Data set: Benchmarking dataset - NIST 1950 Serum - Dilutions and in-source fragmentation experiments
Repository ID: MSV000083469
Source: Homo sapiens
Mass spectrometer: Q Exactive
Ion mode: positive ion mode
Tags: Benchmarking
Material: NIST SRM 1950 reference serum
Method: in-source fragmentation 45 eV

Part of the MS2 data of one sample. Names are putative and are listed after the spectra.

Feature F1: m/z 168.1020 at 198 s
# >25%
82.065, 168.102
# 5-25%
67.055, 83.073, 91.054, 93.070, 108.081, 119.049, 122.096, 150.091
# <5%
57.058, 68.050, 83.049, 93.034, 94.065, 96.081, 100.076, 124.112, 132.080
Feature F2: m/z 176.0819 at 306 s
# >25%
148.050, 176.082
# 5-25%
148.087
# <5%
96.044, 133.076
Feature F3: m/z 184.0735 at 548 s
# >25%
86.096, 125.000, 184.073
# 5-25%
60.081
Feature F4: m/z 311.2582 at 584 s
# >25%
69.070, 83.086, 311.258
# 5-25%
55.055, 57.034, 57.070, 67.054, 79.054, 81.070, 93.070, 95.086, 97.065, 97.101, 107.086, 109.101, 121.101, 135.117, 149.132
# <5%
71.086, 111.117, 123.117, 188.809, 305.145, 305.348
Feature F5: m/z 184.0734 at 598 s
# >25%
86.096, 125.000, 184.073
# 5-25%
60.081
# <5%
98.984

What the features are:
F1 (168.1020): Ion C9H14NO2+, likely [M+H]+ of C9H13NO2; structure open. (p = 0.84).
Peaks: 168.102 C9H14NO2+ (precursor); 150.091 C9H12NO+ loss of H2O; 132.080 C9H10N+ loss of 2 H2O; 124.112 C8H14N+ loss of CO2; 122.096 C8H12N+ loss of CH2O2; 119.049 C8H7O+ loss of CH7NO; 108.081 C7H10N+ loss of C2H4O2; 100.076 C5H10NO+ loss of C4H4O; 96.081 C6H10N+ loss of C3H4O2; 94.065 C6H8N+ loss of C3H6O2; 93.070 C7H9+ loss of C2H5NO2; 93.034 C6H5O+ loss of C3H9NO; 91.054 C7H7+ loss of C2H7NO2; 83.049 C5H7O+ loss of C4H7NO; 82.065 C5H8N+ loss of C4H6O2; 68.050 C4H6N+ loss of C5H8O2; 67.055 C5H7+ loss of C4H7NO2
Candidates, with the chance of each: Ecgonidine, CN1C2CC=C(C(=O)O)C1CC2 as [M+H]+ 0.38; Ecgonine, CN1C2CCC1C(C(=O)O)C(O)C2 as [M+H-H2O]+ 0.13; other 0.49
F2 (176.0819): Ion C9H10N3O+, likely [M+H]+ of C9H9N3O; structure open. (p = 0.93).
Peaks: 176.082 C9H10N3O+ (precursor); 148.087 C8H10N3+ loss of CO; 148.050 C7H6N3O+ loss of C2H4; 133.076 C8H9N2+ loss of HNCO; 96.044 C5H6NO+ loss of C4H4N2
Candidates for C9H9N3O [M+H]+, with the chance of each: 2-prop-2-enyl-[1,2,4]triazolo[4,3-a]pyridin-3-one, C=CCn1nc2ccccn2c1=O 0.19; other 0.81
F3 (184.0735): Composition C5H15NO4P+; not identified further.
Peaks: 184.073 C5H15NO4P+ (precursor); 125.000 C2H6O4P+ loss of C3H9N; 86.096 C5H12N+ loss of H3PO4; 60.081 C3H10N+ loss of C2H5O4P
F4 (311.2582): Composition C19H35O3+; not identified further.
Peaks: 311.258 C19H35O3+ (precursor); 149.132 C11H17+ loss of C8H18O3; 135.117 C10H15+ loss of C9H20O3; 123.117 C9H15+ loss of C10H20O3; 121.101 C9H13+ loss of C10H22O3; 111.117 C8H15+; 109.101 C8H13+; 107.086 C8H11+; 97.101 C7H13+; 97.065 C6H9O+; 95.086 C7H11+; 93.070 C7H9+; 83.086 C6H11+; 81.070 C6H9+; 79.054 C6H7+; 71.086 C5H11+; 69.070 C5H9+; 67.054 C5H7+; 57.070 C4H9+; 57.034 C3H5O+; 55.055 C4H7+
F5 (184.0734): Composition C5H15NO4P+; not identified further. (p = 1.00).
Peaks: 184.073 C5H15NO4P+ (precursor); 125.000 C2H6O4P+ loss of C3H9N; 98.984 H4O4P+ loss of C5H11N; 86.096 C5H12N+ loss of H3PO4; 60.081 C3H10N+ loss of C2H5O4P
